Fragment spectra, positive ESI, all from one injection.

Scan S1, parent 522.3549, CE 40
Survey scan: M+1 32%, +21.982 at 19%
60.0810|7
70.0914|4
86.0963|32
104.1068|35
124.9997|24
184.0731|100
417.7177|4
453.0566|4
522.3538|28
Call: Level 3: LPC 18:1 | C26H52NO7P | [M+H]+. Eluted at 2.4 min.
Fragment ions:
  60.0810: C3H10N+
  86.0963: C5H12N+
  104.1068: C5H14NO+
  124.9997: C2H6O4P+
  184.0731: C5H15NO4P+
  522.3538: precursor

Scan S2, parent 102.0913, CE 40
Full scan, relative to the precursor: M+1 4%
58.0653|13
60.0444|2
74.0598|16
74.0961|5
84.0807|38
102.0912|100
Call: Composition C5H12NO+; not identified further. Eluted at 2.4 min.
Fragment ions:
  58.0653: C3H8N+ (loss of C2H4O)
  60.0444: C2H6NO+ (loss of C3H6)
  74.0598: C3H8NO+ (loss of C2H4)
  74.0961: C4H12N+ (loss of CO)
  84.0807: C5H10N+ (loss of H2O)
  102.0912: precursor

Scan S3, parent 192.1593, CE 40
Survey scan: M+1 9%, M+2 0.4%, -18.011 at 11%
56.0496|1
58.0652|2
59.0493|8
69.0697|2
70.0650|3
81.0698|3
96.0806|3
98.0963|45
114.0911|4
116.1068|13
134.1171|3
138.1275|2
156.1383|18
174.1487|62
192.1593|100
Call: Neutral formula C9H21NO3 ([M+H]+); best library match Triisopropanolamine, SMILES CC(O)CN(CC(C)O)CC(C)O. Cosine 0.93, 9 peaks. Eluted at 2.5 min.
Fragment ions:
  59.0493: C3H7O+
  81.0698: C6H9+
  96.0806: C6H10N+ (loss of C3H12O3)
  98.0963: C6H12N+ (loss of C3H10O3)
  114.0911: C6H12NO+ (loss of C3H10O2)
  116.1068: C6H14NO+ (loss of C3H8O2)
  138.1275: C9H16N+ (loss of 3 H2O)
  156.1383: C9H18NO+ (loss of 2 H2O)
  174.1487: C9H20NO2+ (loss of H2O)
  192.1593: precursor

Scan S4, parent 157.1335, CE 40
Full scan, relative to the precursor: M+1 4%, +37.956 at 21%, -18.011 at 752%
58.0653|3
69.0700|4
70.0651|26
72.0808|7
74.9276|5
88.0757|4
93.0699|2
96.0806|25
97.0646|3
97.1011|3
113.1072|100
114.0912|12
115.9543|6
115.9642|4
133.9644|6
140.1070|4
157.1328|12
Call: Composition C8H17N2O+; not identified further. Eluted at 2.5 min.
Fragment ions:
  69.0700: C5H9+ (loss of C3H8N2O)
  70.0651: C4H8N+ (loss of C4H9NO)
  72.0808: C4H10N+ (loss of C4H7NO)
  88.0757: C4H10NO+ (loss of C4H7N)
  96.0806: C6H10N+ (loss of C2H7NO)
  113.1072: C6H13N2+ (loss of C2H4O)
  114.0912: C6H12NO+ (loss of C2H5N)
  157.1328: precursor

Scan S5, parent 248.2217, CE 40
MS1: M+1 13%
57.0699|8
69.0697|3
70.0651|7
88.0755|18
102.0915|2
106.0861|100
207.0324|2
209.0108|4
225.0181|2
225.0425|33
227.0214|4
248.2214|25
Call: Composition C13H30NO3+; not identified further. Eluted at 2.4 min.
Fragment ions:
  57.0699: C4H9+
  70.0651: C4H8N+
  88.0755: C4H10NO+
  106.0861: C4H12NO2+
  248.2214: precursor

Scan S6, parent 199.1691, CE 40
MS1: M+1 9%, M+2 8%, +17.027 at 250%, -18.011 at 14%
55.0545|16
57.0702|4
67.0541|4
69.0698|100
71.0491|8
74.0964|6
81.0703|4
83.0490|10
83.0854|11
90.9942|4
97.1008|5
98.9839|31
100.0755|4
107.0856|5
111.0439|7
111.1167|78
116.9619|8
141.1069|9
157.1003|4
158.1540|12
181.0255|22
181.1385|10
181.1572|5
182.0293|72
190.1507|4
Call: Composition C12H23O2+; not identified further. Eluted at 2.5 min.
Possible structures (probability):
  Citronellyl acetate, CC(=O)OCCC(C)CCC=C(C)C as [M+H]+ 0.07
  CC(C)C(=O)OCC(C)(C)C(O)C(C)C as [M+H-H2O]+ 0.03
  something else 0.90
Fragment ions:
  55.0545: C4H7+
  69.0698: C5H9+
  71.0491: C4H7O+
  83.0490: C5H7O+
  83.0854: C6H11+
  97.1008: C7H13+
  107.0856: C8H11+ (loss of C4H12O2)
  111.1167: C8H15+ (loss of C4H8O2)

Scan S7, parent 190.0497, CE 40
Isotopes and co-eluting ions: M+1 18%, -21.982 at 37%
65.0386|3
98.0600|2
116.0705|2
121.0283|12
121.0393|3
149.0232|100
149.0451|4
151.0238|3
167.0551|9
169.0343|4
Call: Best ion formula, uncertain: C10H8NO3+. Eluted at 2.5 min.
Fragment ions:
  121.0283: C7H5O2+ (loss of C3H3NO)
  149.0232: C8H5O3+ (loss of C2H3N)

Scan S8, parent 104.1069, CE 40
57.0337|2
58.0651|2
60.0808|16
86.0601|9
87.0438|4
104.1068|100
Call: Composition C5H14NO+; not identified further. May be an in-source fragment. Eluted at 2.5 min.
Fragment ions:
  57.0337: C3H5O+ (loss of C2H9N)
  58.0651: C3H8N+ (loss of C2H6O)
  60.0808: C3H10N+ (loss of C2H4O)
  104.1068: precursor

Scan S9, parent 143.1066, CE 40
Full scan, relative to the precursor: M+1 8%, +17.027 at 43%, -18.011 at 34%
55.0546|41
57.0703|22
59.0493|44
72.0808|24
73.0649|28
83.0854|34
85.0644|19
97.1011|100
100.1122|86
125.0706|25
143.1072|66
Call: Composition C8H15O2+; not identified further. Eluted at 2.5 min.
Possible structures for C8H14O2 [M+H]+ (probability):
  6-Methylheptan-2,4-dione, CC(=O)CC(=O)CC(C)C 0.12
  3,3,4-trimethyloxan-2-one, CC1CCOC(=O)C1(C)C 0.03
  2-ethyl-3-methylpent-3-enoic acid, CC=C(C)C(CC)C(=O)O 0.03
  something else 0.82
Fragment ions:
  55.0546: C4H7+ (loss of C4H8O2)
  57.0703: C4H9+ (loss of C4H6O2)
  59.0493: C3H7O+ (loss of C5H8O)
  73.0649: C4H9O+ (loss of C4H6O)
  83.0854: C6H11+ (loss of C2H4O2)
  85.0644: C5H9O+ (loss of C3H6O)
  97.1011: C7H13+ (loss of CH2O2)
  143.1072: precursor

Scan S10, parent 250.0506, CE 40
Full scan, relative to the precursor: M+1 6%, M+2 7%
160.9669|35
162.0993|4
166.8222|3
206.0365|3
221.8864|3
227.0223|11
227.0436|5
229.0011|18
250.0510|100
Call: No confident match or formula. Eluted at 2.4 min.

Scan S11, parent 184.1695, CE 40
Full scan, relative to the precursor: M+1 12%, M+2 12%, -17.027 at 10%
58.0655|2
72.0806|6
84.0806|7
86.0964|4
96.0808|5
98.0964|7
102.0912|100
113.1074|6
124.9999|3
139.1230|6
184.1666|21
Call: Composition C11H22NO+; not identified further. Eluted at 2.4 min.
Fragment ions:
  72.0806: C4H10N+
  84.0806: C5H10N+
  96.0808: C6H10N+ (loss of C5H12O)
  98.0964: C6H12N+ (loss of C5H10O)
  102.0912: C5H12NO+ (loss of C6H10)

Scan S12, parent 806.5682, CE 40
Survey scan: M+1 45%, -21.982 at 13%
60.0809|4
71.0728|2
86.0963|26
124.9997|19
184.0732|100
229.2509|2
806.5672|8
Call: PC 38:6, C46H80NO8P, [M+H]+; phosphatidylcholine by its class-specific fragments. Sum composition; the individual chains are not resolved. Eluted at 2.5 min.
Fragment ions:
  60.0809: C3H10N+
  86.0963: C5H12N+
  124.9997: C2H6O4P+
  184.0732: C5H15NO4P+
  806.5672: precursor

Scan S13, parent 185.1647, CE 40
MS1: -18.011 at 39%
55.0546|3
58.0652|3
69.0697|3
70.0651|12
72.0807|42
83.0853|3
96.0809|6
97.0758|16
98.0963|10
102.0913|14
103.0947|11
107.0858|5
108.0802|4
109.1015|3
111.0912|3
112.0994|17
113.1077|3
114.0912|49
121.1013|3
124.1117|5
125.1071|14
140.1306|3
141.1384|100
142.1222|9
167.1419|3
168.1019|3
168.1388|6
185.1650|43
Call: Composition C10H21N2O+; not identified further. Eluted at 2.5 min.
Fragment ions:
  70.0651: C4H8N+
  72.0807: C4H10N+
  96.0809: C6H10N+ (loss of C4H11NO)
  97.0758: C5H9N2+ (loss of C5H12O)
  98.0963: C6H12N+ (loss of C4H9NO)
  102.0913: C5H12NO+ (loss of C5H9N)
  107.0858: C8H11+ (loss of C2H10N2O)
  108.0802: C7H10N+ (loss of C3H11NO)
  114.0912: C6H12NO+ (loss of C4H9N)
  124.1117: C8H14N+ (loss of C2H7NO)
  125.1071: C7H13N2+ (loss of C3H8O)
  141.1384: C8H17N2+ (loss of C2H4O)
  142.1222: C8H16NO+ (loss of C2H5N)
  168.1388: C10H18NO+ (loss of NH3)
  185.1650: precursor

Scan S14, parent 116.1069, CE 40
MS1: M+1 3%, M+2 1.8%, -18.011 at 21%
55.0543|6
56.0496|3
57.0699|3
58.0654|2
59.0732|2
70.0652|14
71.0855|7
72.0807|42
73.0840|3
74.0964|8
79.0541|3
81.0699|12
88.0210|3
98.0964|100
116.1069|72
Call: Composition C6H14NO+; not identified further. May be an in-source fragment. Eluted at 2.4 min.
Fragment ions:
  55.0543: C4H7+ (loss of C2H7NO)
  70.0652: C4H8N+ (loss of C2H6O)
  71.0855: C5H11+ (loss of CH3NO)
  72.0807: C4H10N+ (loss of C2H4O)
  74.0964: C4H12N+ (loss of C2H2O)
  81.0699: C6H9+ (loss of H2O + NH3)
  98.0964: C6H12N+ (loss of H2O)
  116.1069: precursor

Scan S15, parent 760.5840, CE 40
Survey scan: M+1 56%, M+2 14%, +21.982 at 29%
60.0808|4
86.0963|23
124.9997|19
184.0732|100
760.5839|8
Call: [M+H]+ of PC 34:1, C42H82NO8P (rule-based lipid annotation). Sum composition; the individual chains are not resolved. Eluted at 2.4 min.
Fragment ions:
  86.0963: C5H12N+
  124.9997: C2H6O4P+
  184.0732: C5H15NO4P+
  760.5839: precursor

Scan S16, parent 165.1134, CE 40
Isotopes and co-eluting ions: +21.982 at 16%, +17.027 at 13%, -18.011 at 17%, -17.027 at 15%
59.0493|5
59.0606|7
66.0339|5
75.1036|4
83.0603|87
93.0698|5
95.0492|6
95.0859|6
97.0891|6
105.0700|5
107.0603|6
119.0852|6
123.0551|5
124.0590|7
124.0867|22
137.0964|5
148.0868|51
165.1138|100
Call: Composition C8H13N4+; not identified further. Eluted at 2.4 min.
Fragment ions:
  59.0606: C2H7N2+
  66.0339: C4H4N+ (loss of C4H9N3)
  83.0603: C4H7N2+ (loss of C4H6N2)
  107.0603: C6H7N2+ (loss of C2H6N2)
  124.0867: C6H10N3+ (loss of C2H3N)
  148.0868: C8H10N3+ (loss of NH3)
  165.1138: precursor

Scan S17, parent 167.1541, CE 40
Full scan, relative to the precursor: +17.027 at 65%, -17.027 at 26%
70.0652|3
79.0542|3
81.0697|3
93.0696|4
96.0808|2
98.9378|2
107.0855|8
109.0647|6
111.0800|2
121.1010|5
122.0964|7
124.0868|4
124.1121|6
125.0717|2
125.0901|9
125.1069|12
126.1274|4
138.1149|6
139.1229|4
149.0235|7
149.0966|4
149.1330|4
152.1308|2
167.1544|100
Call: Composition C10H19N2+; not identified further. Eluted at 2.4 min.
Fragment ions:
  70.0652: C4H8N+ (loss of C6H11N)
  79.0542: C6H7+ (loss of C4H12N2)
  81.0697: C6H9+ (loss of C4H10N2)
  93.0696: C7H9+ (loss of C3H10N2)
  96.0808: C6H10N+ (loss of C4H9N)
  107.0855: C8H11+ (loss of C2H8N2)
  121.1010: C9H13+ (loss of CH6N2)
  122.0964: C8H12N+ (loss of C2H7N)
  124.1121: C8H14N+ (loss of C2H5N)
  125.1069: C7H13N2+ (loss of C3H6)
  126.1274: C8H16N+ (loss of C2H3N)
  139.1229: C8H15N2+ (loss of C2H4)
  167.1544: precursor

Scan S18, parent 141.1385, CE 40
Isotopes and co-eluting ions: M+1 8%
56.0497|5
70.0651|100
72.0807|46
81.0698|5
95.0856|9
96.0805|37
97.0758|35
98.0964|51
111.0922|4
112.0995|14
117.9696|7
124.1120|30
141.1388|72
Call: Composition C8H17N2+; not identified further. Eluted at 2.5 min.
Fragment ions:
  56.0497: C3H6N+ (loss of C5H11N)
  70.0651: C4H8N+ (loss of C4H9N)
  72.0807: C4H10N+ (loss of C4H7N)
  81.0698: C6H9+ (loss of C2H8N2)
  95.0856: C7H11+ (loss of CH6N2)
  96.0805: C6H10N+ (loss of C2H7N)
  97.0758: C5H9N2+ (loss of C3H8)
  98.0964: C6H12N+ (loss of C2H5N)
  111.0922: C6H11N2+ (loss of C2H6)
  124.1120: C8H14N+ (loss of NH3)
  141.1388: precursor

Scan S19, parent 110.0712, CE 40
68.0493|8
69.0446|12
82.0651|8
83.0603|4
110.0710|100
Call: Composition C5H8N3+; not identified further. Eluted at 2.5 min.
Fragment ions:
  68.0493: C4H6N+ (loss of CH2N2)
  69.0446: C3H5N2+ (loss of C2H3N)
  83.0603: C4H7N2+ (loss of HCN)
  110.0710: precursor

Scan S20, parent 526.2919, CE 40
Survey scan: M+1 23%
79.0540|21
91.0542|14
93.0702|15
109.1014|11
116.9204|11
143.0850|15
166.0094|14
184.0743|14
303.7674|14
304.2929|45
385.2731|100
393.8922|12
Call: Composition C27H45NO7P+; not identified further. Eluted at 2.5 min.
Fragment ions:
  79.0540: C6H7+
  91.0542: C7H7+
  93.0702: C7H9+
  109.1014: C8H13+
  143.0850: C11H11+
  385.2731: C25H37O3+

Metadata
Instrument: Thermo Q Exactive HF-X Orbitrap
Run details: method: data-dependent MS/MS, positive mode; run type: pooled QC; chromatography: HILIC; SeQuant ZIC- pHILIC (150 x 2.1mm,5um); material: Brain
Project: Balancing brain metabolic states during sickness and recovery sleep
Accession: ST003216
